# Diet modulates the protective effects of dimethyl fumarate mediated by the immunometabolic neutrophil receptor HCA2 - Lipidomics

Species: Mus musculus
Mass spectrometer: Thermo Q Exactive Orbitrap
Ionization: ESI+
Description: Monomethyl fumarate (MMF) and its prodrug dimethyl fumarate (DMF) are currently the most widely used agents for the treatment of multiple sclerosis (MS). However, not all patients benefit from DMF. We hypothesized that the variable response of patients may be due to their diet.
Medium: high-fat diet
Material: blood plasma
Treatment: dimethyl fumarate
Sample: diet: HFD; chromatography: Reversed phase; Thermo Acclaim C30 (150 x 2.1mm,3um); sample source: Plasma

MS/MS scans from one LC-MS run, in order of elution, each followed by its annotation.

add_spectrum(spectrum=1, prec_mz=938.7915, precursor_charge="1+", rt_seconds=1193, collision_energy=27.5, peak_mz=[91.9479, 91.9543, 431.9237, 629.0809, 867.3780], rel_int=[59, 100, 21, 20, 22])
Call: Unassigned.

add_spectrum(spectrum=2, prec_mz=369.3502, precursor_charge="1+", rt_seconds=1194, collision_energy=27.5, peak_mz=[81.0702, 83.0857, 91.9500, 95.0859, 109.1012, 121.1018, 135.1174, 147.1174, 149.1333, 161.1332, 175.1487, 243.2112, 259.2430, 369.3524], rel_int=[13, 10, 9, 18, 20, 10, 26, 36, 13, 29, 13, 10, 10, 100], annotation=["C6H9+", "C6H11+", "", "C7H11+", "C8H13+", "C9H13+", "C10H15+", "C11H15+", "C11H17+", "C12H17+", "C13H19+", "C18H27+", "C19H31+", "C27H45+ (precursor)"])
Call: Ion formula C27H45+; adduct and structure open. Class: Steroids and steroid derivatives. Confidence 1.00.

add_spectrum(spectrum=3, prec_mz=949.7930, precursor_charge="1+", rt_seconds=1195, collision_energy=27.5, peak_mz=[67.0546, 79.0544, 81.0701, 91.0545, 93.0702, 95.0859, 105.0701, 107.0858, 109.1015, 119.0858, 121.1016, 133.1015, 338.2779, 601.5107], rel_int=[71, 30, 100, 36, 47, 88, 29, 33, 45, 33, 41, 36, 29, 33], annotation=["C5H7+", "C6H7+", "C6H9+", "C7H7+", "C7H9+", "C7H11+", "C8H9+", "C8H11+", "C8H13+", "C9H11+", "C9H13+", "C10H13+", "", "C41H65N2O+"])
Call: Ion formula C60H105N2O6+; adduct and structure open. Another ion of the same compound would help confirm this. Confidence 0.92.

add_spectrum(spectrum=4, prec_mz=908.7666, precursor_charge="1+", rt_seconds=1196, collision_energy=27.5, peak_mz=[67.0545, 69.0702, 81.0702, 83.0857, 93.0702, 95.0859, 109.1016, 119.0861, 121.1016, 135.1175, 203.1796, 325.2745, 337.2745, 587.5048], rel_int=[54, 30, 78, 33, 28, 80, 41, 31, 37, 31, 35, 35, 42, 100], annotation=["C5H7+", "C5H9+", "C6H9+", "C6H11+", "C7H9+", "C7H11+", "C8H13+", "C9H11+", "C9H13+", "C10H15+", "C15H23+", "C20H37O3+", "C21H37O3+", "C38H67O4+"])
Call: triacylglycerol; TG 55:7; C58H98O6; [M+NH4]+.

add_spectrum(spectrum=5, prec_mz=873.7632, precursor_charge="1+", rt_seconds=1196, collision_energy=27.5, peak_mz=[67.0547, 69.0705, 81.0702, 83.0861, 91.9494, 95.0857, 97.1019, 109.1018, 121.1021, 123.1177, 574.4929, 575.4927, 576.5019, 601.5112], rel_int=[48, 34, 100, 50, 37, 82, 39, 57, 36, 39, 36, 63, 91, 38], annotation=["C5H7+", "C5H9+", "C6H9+", "C6H11+", "", "C7H11+", "C7H13+", "C8H13+", "C9H13+", "C9H15+", "", "C36H65NO4+•", "C36H66NO4+", "C38H67NO4+•"])
Call: Ion formula C54H101N2O6+; adduct and structure open. Another ion of the same compound would help confirm this. Confidence 0.92.

add_spectrum(spectrum=6, prec_mz=780.7063, precursor_charge="1+", rt_seconds=1196, collision_energy=27.5, peak_mz=[57.0703, 71.0858, 81.0702, 83.0859, 85.1017, 91.9482, 91.9548, 95.0857, 109.1015, 123.1173, 481.4298, 509.4582, 521.4576, 563.5016], rel_int=[69, 45, 58, 61, 53, 86, 80, 100, 86, 49, 100, 76, 98, 73], annotation=["C4H9+", "C5H11+", "C6H9+", "C6H11+", "C6H13+", "", "", "C7H11+", "C8H13+", "C9H15+", "C30H57O4+", "C32H61O4+", "C33H61O4+", "C36H67O4+"])
Call: [M+NH4]+ of TG 45:1, C48H90O6 (rule-based lipid annotation).

add_spectrum(spectrum=7, prec_mz=896.7692, precursor_charge="1+", rt_seconds=1198, collision_energy=27.5, peak_mz=[67.0546, 69.0701, 81.0702, 83.0859, 93.0702, 95.0859, 107.0861, 109.1017, 121.1017, 123.1173, 135.1175, 263.2377, 337.2744, 599.5056], rel_int=[28, 11, 45, 11, 15, 39, 10, 23, 17, 20, 10, 21, 10, 100], annotation=["C5H7+", "C5H9+", "C6H9+", "C6H11+", "C7H9+", "C7H11+", "C8H11+", "C8H13+", "C9H13+", "C9H15+", "C10H15+", "C18H31O+", "C21H37O3+", "C39H67O4+"])
Call: Lipid: TG 54:6 (C57H98O6, [M+NH4]+).

add_spectrum(spectrum=8, prec_mz=972.7988, precursor_charge="1+", rt_seconds=1198, collision_energy=27.5, peak_mz=[81.0701, 91.0545, 93.0702, 95.0858, 105.0701, 107.0859, 109.1015, 119.0860, 121.1015, 131.0859, 133.1015, 203.1798, 337.2744, 651.5369], rel_int=[100, 71, 62, 97, 58, 48, 48, 80, 50, 42, 68, 71, 43, 87], annotation=["C6H9+", "C7H7+", "C7H9+", "C7H11+", "C8H9+", "C8H11+", "C8H13+", "C9H11+", "C9H13+", "C10H11+", "C10H13+", "C15H23+", "C21H37O3+", "C43H71O4+"])
Call: Best ion formula, uncertain: C63H106NO6+.

add_spectrum(spectrum=9, prec_mz=996.7986, precursor_charge="1+", rt_seconds=1198, collision_energy=27.5, peak_mz=[79.0545, 81.0702, 91.0545, 93.0702, 95.0858, 105.0703, 109.1015, 117.0702, 119.0858, 121.1016, 131.0860, 133.1016, 145.1015, 649.5214], rel_int=[47, 87, 67, 59, 89, 47, 36, 33, 43, 45, 39, 45, 35, 100], annotation=["C6H7+", "C6H9+", "C7H7+", "C7H9+", "C7H11+", "C8H9+", "C8H13+", "C9H9+", "C9H11+", "C9H13+", "C10H11+", "C10H13+", "C11H13+", "C43H69O4+"])
Call: Best ion formula, uncertain: C65H106NO6+.

add_spectrum(spectrum=10, prec_mz=899.7777, precursor_charge="1+", rt_seconds=1198, collision_energy=27.5, peak_mz=[67.0545, 69.0702, 81.0701, 82.0734, 83.0858, 93.0703, 95.0858, 96.0892, 109.1017, 121.1017, 123.1172, 600.5079, 601.5120, 602.5150], rel_int=[51, 21, 86, 21, 23, 18, 67, 22, 37, 28, 27, 43, 100, 74], annotation=["C5H7+", "C5H9+", "C6H9+", "", "C6H11+", "C7H9+", "C7H11+", "", "C8H13+", "C9H13+", "C9H15+", "", "C38H67NO4+•", "C38H68NO4+"])
Call: Ion formula C56H103N2O6+; adduct and structure open. Another ion of the same compound would help confirm this. Confidence 0.97.

add_spectrum(spectrum=11, prec_mz=970.7822, precursor_charge="1+", rt_seconds=1199, collision_energy=27.5, peak_mz=[79.0545, 81.0701, 91.0545, 93.0703, 95.0859, 105.0702, 109.1016, 117.0703, 119.0859, 121.1014, 131.0858, 133.1016, 623.5072, 902.7313], rel_int=[43, 100, 74, 60, 83, 50, 49, 39, 65, 41, 46, 50, 50, 71], annotation=["C6H7+", "C6H9+", "C7H7+", "C7H9+", "C7H11+", "C8H9+", "C8H13+", "C9H9+", "C9H11+", "C9H13+", "C10H11+", "C10H13+", "C41H67O4+", "C58H96NO6+ loss of C5H8"])
Call: Ion formula C63H104NO6+; adduct and structure open. Class: Glycerolipids. Confidence 1.00.

add_spectrum(spectrum=12, prec_mz=858.7533, precursor_charge="1+", rt_seconds=1201, collision_energy=27.5, peak_mz=[67.0546, 69.0701, 81.0702, 83.0857, 95.0858, 97.1015, 109.1016, 123.1175, 135.1171, 263.2378, 561.4902, 573.4887, 587.5060, 599.5061], rel_int=[23, 17, 52, 21, 43, 15, 31, 16, 17, 19, 100, 26, 21, 24], annotation=["C5H7+", "C5H9+", "C6H9+", "C6H11+", "C7H11+", "C7H13+", "C8H13+", "C9H15+", "C10H15+", "C18H31O+", "C36H65O4+", "C37H65O4+", "C38H67O4+", "C39H67O4+"])
Call: [M+NH4]+ of TG 51:4, C54H96O6 (rule-based lipid annotation).

add_spectrum(spectrum=13, prec_mz=874.7662, precursor_charge="1+", rt_seconds=1201, collision_energy=27.5, peak_mz=[67.0546, 81.0702, 83.0860, 85.1013, 91.9468, 91.9531, 93.0701, 95.0859, 96.0891, 107.0860, 109.1013, 184.0740, 577.5095, 578.5120], rel_int=[44, 41, 24, 25, 29, 100, 35, 52, 25, 30, 28, 65, 47, 31], annotation=["C5H7+", "C6H9+", "C6H11+", "C6H13+", "", "", "C7H9+", "C7H11+", "", "C8H11+", "C8H13+", "C5H15NO4P+", "", ""])
Call: Level 3: PC O-43:0 | C51H104NO7P | [M+H]+.

add_spectrum(spectrum=14, prec_mz=832.7366, precursor_charge="1+", rt_seconds=1204, collision_energy=27.5, peak_mz=[67.0546, 69.0702, 81.0702, 83.0859, 85.1014, 95.0859, 97.1013, 109.1017, 121.1017, 123.1174, 135.1174, 535.4753, 561.4879, 573.4876], rel_int=[36, 33, 74, 44, 33, 90, 46, 68, 43, 50, 46, 100, 51, 42], annotation=["C5H7+", "C5H9+", "C6H9+", "C6H11+", "C6H13+", "C7H11+", "C7H13+", "C8H13+", "C9H13+", "C9H15+", "C10H15+", "C34H63O4+", "C36H65O4+", "C37H65O4+"])
Call: Level 3: TG 49:3 | C52H94O6 | [M+NH4]+.

add_spectrum(spectrum=15, prec_mz=806.7219, precursor_charge="1+", rt_seconds=1204, collision_energy=27.5, peak_mz=[57.0704, 71.0858, 81.0702, 83.0858, 95.0859, 97.1020, 109.1017, 121.1017, 123.1174, 135.1178, 509.4571, 519.4429, 535.4753, 589.5184], rel_int=[60, 42, 58, 44, 94, 32, 67, 40, 45, 31, 100, 52, 62, 39], annotation=["C4H9+", "C5H11+", "C6H9+", "C6H11+", "C7H11+", "C7H13+", "C8H13+", "C9H13+", "C9H15+", "C10H15+", "C32H61O4+", "C33H59O4+", "C34H63O4+", "C38H69O4+"])
Call: [M+NH4]+ of TG 47:2, C50H92O6 (rule-based lipid annotation).

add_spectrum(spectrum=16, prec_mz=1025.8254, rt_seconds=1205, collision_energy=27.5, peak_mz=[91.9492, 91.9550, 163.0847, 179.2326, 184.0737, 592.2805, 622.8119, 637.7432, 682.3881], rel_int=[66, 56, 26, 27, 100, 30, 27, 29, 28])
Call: Unassigned.

add_spectrum(spectrum=17, prec_mz=863.7090, precursor_charge="1+", rt_seconds=1207, collision_energy=27.5, peak_mz=[67.0546, 81.0702, 91.9507, 95.0862, 95.9681, 109.1017, 121.1020, 137.1337, 561.4899, 583.4725, 599.5084, 621.4877, 659.3336, 863.7132], rel_int=[4, 8, 11, 6, 5, 5, 4, 3, 20, 23, 8, 15, 3, 100], annotation=["C5H7+", "C6H9+", "", "C7H11+", "", "C8H13+", "C9H13+", "C10H17+", "", "", "C39H67O4+", "C39H66NaO4+", "", "C54H96NaO6+ (precursor)"])
Call: Ion C54H96NaO6+, likely [M+Na]+ of C54H96O6; structure open. Class: Glycerolipids. Confidence 0.97.

add_spectrum(spectrum=18, prec_mz=925.7958, precursor_charge="1+", rt_seconds=1207, collision_energy=27.5, peak_mz=[67.0546, 81.0702, 83.0859, 91.9495, 93.0701, 95.0858, 109.1016, 119.0860, 121.1013, 133.1017, 313.2747, 599.5052, 621.4874, 669.4879], rel_int=[48, 67, 24, 34, 32, 67, 26, 27, 23, 23, 34, 40, 100, 72], annotation=["C5H7+", "C6H9+", "C6H11+", "", "C7H9+", "C7H11+", "C8H13+", "C9H11+", "C9H13+", "C10H13+", "C19H37O3+", "", "C36H65N2O6+", ""])
Call: Ion formula C58H105N2O6+; adduct and structure open. Another ion of the same compound would help confirm this. Confidence 0.98.

add_spectrum(spectrum=19, prec_mz=549.4874, precursor_charge="1+", rt_seconds=1209, collision_energy=27.5, peak_mz=[57.0704, 67.0546, 69.0702, 71.0858, 81.0702, 83.0858, 85.1016, 91.9539, 95.0859, 97.1013, 109.1016, 123.1174, 135.1176, 549.4869], rel_int=[75, 40, 51, 73, 65, 61, 38, 30, 100, 47, 71, 31, 29, 64], annotation=["C4H9+", "C5H7+", "C5H9+", "C5H11+", "C6H9+", "C6H11+", "C6H13+", "", "C7H11+", "C7H13+", "C8H13+", "C9H15+", "C10H15+", "C35H65O4+ (precursor)"])
Call: Ion formula C35H65O4+; adduct and structure open. Class: Glycerolipids. Confidence 0.99.

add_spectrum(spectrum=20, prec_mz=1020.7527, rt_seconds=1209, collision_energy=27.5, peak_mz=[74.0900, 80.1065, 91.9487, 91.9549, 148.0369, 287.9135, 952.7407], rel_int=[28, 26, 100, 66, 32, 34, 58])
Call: Not annotated.

add_spectrum(spectrum=21, prec_mz=905.7586, precursor_charge="1+", rt_seconds=1212, collision_energy=27.5, peak_mz=[67.0546, 69.0702, 81.0702, 95.0859, 109.1016, 121.1017, 133.1017, 189.1643, 203.1801, 269.2270, 287.2377, 337.2749, 339.2902, 601.5203], rel_int=[32, 27, 55, 55, 33, 30, 25, 31, 50, 61, 100, 27, 40, 36], annotation=["C5H7+", "C5H9+", "C6H9+", "C7H11+", "C8H13+", "C9H13+", "C10H13+", "C14H21+", "C15H23+", "C20H29+", "C20H31O+", "C21H37O3+", "C21H39O3+", "C39H69O4+"])
Call: Ion C59H101O6+, likely [M+H]+ of C59H100O6; structure open. Confidence 0.92.

add_spectrum(spectrum=22, prec_mz=844.7382, precursor_charge="1+", rt_seconds=1212, collision_energy=27.5, peak_mz=[67.0547, 71.0859, 81.0702, 83.0858, 85.1014, 95.0859, 97.1017, 109.1015, 119.0862, 123.1171, 203.1804, 523.4736, 571.4744, 577.5209], rel_int=[39, 51, 68, 41, 37, 100, 31, 67, 30, 27, 34, 99, 29, 66], annotation=["C5H7+", "C5H11+", "C6H9+", "C6H11+", "C6H13+", "C7H11+", "C7H13+", "C8H13+", "C9H11+", "C9H15+", "C15H23+", "C33H63O4+", "C37H63O4+", "C37H69O4+"])
Call: [M+NH4]+ of TG 50:4, C53H94O6 (rule-based lipid annotation).

add_spectrum(spectrum=23, prec_mz=547.4713, precursor_charge="1+", rt_seconds=1213, collision_energy=27.5, peak_mz=[67.0547, 69.0703, 81.0702, 83.0858, 91.9518, 93.0702, 95.0857, 97.1016, 109.1017, 121.1018, 123.1174, 135.1173, 149.1330, 547.4719], rel_int=[58, 83, 100, 52, 54, 37, 96, 50, 68, 58, 40, 43, 29, 80], annotation=["C5H7+", "C5H9+", "C6H9+", "C6H11+", "", "C7H9+", "C7H11+", "C7H13+", "C8H13+", "C9H13+", "C9H15+", "C10H15+", "C11H17+", "C35H63O4+ (precursor)"])
Call: Ion C35H63O4+, likely [M+H-H2O]+ of C35H64O5; structure open. Class: Glycerolipids. Confidence 0.92.

add_spectrum(spectrum=24, prec_mz=846.7537, precursor_charge="1+", rt_seconds=1219, collision_energy=27.5, peak_mz=[67.0545, 69.0702, 81.0702, 83.0857, 95.0858, 97.1015, 109.1016, 121.1018, 123.1172, 547.4731, 549.4894, 573.4902, 575.5059, 601.5196], rel_int=[34, 26, 57, 34, 63, 27, 37, 26, 29, 55, 100, 41, 44, 46], annotation=["C5H7+", "C5H9+", "C6H9+", "C6H11+", "C7H11+", "C7H13+", "C8H13+", "C9H13+", "C9H15+", "C35H63O4+", "C35H65O4+", "C37H65O4+", "C37H67O4+", "C39H69O4+"])
Call: Level 3: TG 50:3 | C53H96O6 | [M+NH4]+. Sum composition; the individual chains are not resolved.

add_spectrum(spectrum=25, prec_mz=829.7262, precursor_charge="1+", rt_seconds=1220, collision_energy=27.5, peak_mz=[69.0701, 71.0858, 81.0701, 83.0859, 85.1016, 95.0858, 97.1016, 109.1015, 123.1171, 313.2733, 499.4529, 573.4874, 601.5155, 829.7181], rel_int=[35, 54, 82, 51, 30, 100, 30, 62, 26, 26, 25, 28, 22, 29], annotation=["C5H9+", "C5H11+", "C6H9+", "C6H11+", "C6H13+", "C7H11+", "C7H13+", "C8H13+", "C9H15+", "C19H37O3+", "C34H59O2+", "C37H65O4+", "", ""])
Call: Best ion formula, uncertain: C53H97O6+.

add_spectrum(spectrum=26, prec_mz=972.7997, precursor_charge="1+", rt_seconds=1222, collision_energy=27.5, peak_mz=[81.0701, 91.0545, 93.0702, 95.0859, 105.0704, 119.0859, 121.1017, 131.0861, 133.1015, 203.1802, 339.2909, 625.5231, 651.5371, 904.7397], rel_int=[93, 84, 70, 100, 70, 70, 49, 54, 55, 60, 82, 73, 49, 53], annotation=["C6H9+", "C7H7+", "C7H9+", "C7H11+", "C8H9+", "C9H11+", "C9H13+", "C10H11+", "C10H13+", "C15H23+", "C21H39O3+", "C41H69O4+", "C43H71O4+", "C58H98NO6+ loss of C5H8"])
Call: Ion formula C63H106NO6+; adduct and structure open. Class: Glycerolipids. Confidence 1.00.

add_spectrum(spectrum=27, prec_mz=898.7850, precursor_charge="1+", rt_seconds=1222, collision_energy=27.5, peak_mz=[67.0547, 69.0701, 81.0702, 83.0858, 95.0858, 97.1015, 109.1016, 121.1016, 123.1171, 135.1171, 600.5093, 601.5153, 602.5240, 603.5275], rel_int=[51, 29, 82, 34, 73, 24, 40, 31, 27, 24, 47, 73, 74, 100], annotation=["C5H7+", "C5H9+", "C6H9+", "C6H11+", "C7H11+", "C7H13+", "C8H13+", "C9H13+", "C9H15+", "C10H15+", "C39H68O4+•", "", "", "C38H69NO4+•"])
Call: Ion formula C57H104NO6+; adduct and structure open. Confidence 0.97.

add_spectrum(spectrum=28, prec_mz=998.8159, precursor_charge="1+", rt_seconds=1222, collision_energy=27.5, peak_mz=[79.0544, 81.0702, 83.0858, 91.0545, 93.0702, 95.0859, 105.0703, 107.0860, 109.1016, 119.0860, 121.1015, 133.1017, 135.1171, 651.5377], rel_int=[41, 76, 37, 59, 57, 72, 44, 32, 37, 45, 48, 36, 35, 100], annotation=["C6H7+", "C6H9+", "C6H11+", "C7H7+", "C7H9+", "C7H11+", "C8H9+", "C8H11+", "C8H13+", "C9H11+", "C9H13+", "C10H13+", "C10H15+", "C43H71O4+"])
Call: Ion formula C65H108NO6+; adduct and structure open. Class: Glycerolipids. Confidence 0.99.

add_spectrum(spectrum=29, prec_mz=849.7647, precursor_charge="1+", rt_seconds=1223, collision_energy=27.5, peak_mz=[67.0546, 69.0701, 71.0859, 81.0701, 83.0857, 95.0859, 109.1016, 123.1171, 549.4813, 550.4880, 551.4973, 552.4974, 575.4998, 576.5037], rel_int=[55, 47, 50, 91, 48, 100, 64, 49, 50, 80, 85, 56, 49, 50], annotation=["C5H7+", "C5H9+", "C5H11+", "C6H9+", "C6H11+", "C7H11+", "C8H13+", "C9H15+", "C30H65N2O6+", "C34H64NO4+", "", "C34H66NO4+", "C32H67N2O6+", "C36H66NO4+"])
Call: Ion formula C52H101N2O6+; adduct and structure open. Another ion of the same compound would help confirm this. Confidence 0.94.

add_spectrum(spectrum=30, prec_mz=936.7978, precursor_charge="1+", rt_seconds=1223, collision_energy=27.5, peak_mz=[67.0546, 69.0701, 81.0702, 91.9527, 93.0701, 95.0858, 109.1014, 119.0860, 121.1014, 133.1017, 203.1805, 264.2708, 601.5196, 639.5353], rel_int=[62, 38, 100, 64, 38, 100, 52, 35, 49, 34, 37, 41, 43, 35], annotation=["C5H7+", "C5H9+", "C6H9+", "", "C7H9+", "C7H11+", "C8H13+", "C9H11+", "C9H13+", "C10H13+", "C15H23+", "C18H34N+", "C39H69O4+", "C42H71O4+"])
Call: Ion formula C60H106NO6+; adduct and structure open. Confidence 1.00.

add_spectrum(spectrum=31, prec_mz=903.7403, precursor_charge="1+", rt_seconds=1225, collision_energy=27.5, peak_mz=[67.0546, 69.0704, 81.0702, 83.0862, 91.9539, 95.0857, 109.1015, 135.1182, 303.2335, 599.5078, 601.5199, 621.4872, 623.5024, 903.7440], rel_int=[5, 3, 8, 3, 4, 8, 5, 2, 3, 11, 22, 18, 32, 100], annotation=["C5H7+", "C5H9+", "C6H9+", "C6H11+", "", "C7H11+", "C8H13+", "C10H15+", "C20H31O2+", "C39H67O4+", "", "", "", "C57H100NaO6+ (precursor)"])
Call: Ion C57H100NaO6+, likely [M+Na]+ of C57H100O6; structure open. Class: Glycerolipids. Confidence 0.92.

add_spectrum(spectrum=32, prec_mz=855.7439, precursor_charge="1+", rt_seconds=1225, collision_energy=27.5, peak_mz=[67.0546, 71.0858, 81.0702, 83.0858, 95.0859, 97.1016, 109.1016, 123.1172, 261.2224, 313.2744, 525.4688, 543.4786, 599.5048, 855.7466], rel_int=[38, 40, 62, 43, 65, 26, 48, 28, 43, 41, 37, 37, 100, 43], annotation=["C5H7+", "C5H11+", "C6H9+", "C6H11+", "C7H11+", "C7H13+", "C8H13+", "C9H15+", "C18H29O+", "C19H37O3+", "C36H61O2+", "C36H63O3+", "C39H67O4+", "C55H99O6+ (precursor)"])
Call: Ion C55H99O6+, likely [M+H]+ of C55H98O6; structure open. Confidence 0.93.

add_spectrum(spectrum=33, prec_mz=860.7709, precursor_charge="1+", rt_seconds=1228, collision_energy=27.5, peak_mz=[67.0546, 69.0702, 81.0702, 83.0858, 95.0859, 97.1016, 109.1015, 121.1018, 123.1175, 135.1173, 561.4890, 563.5049, 589.5202, 601.5208], rel_int=[28, 38, 63, 36, 79, 35, 33, 31, 29, 31, 100, 97, 35, 55], annotation=["C5H7+", "C5H9+", "C6H9+", "C6H11+", "C7H11+", "C7H13+", "C8H13+", "C9H13+", "C9H15+", "C10H15+", "C36H65O4+", "C36H67O4+", "C38H69O4+", "C39H69O4+"])
Call: triacylglycerol; TG 51:3; C54H98O6; [M+NH4]+.
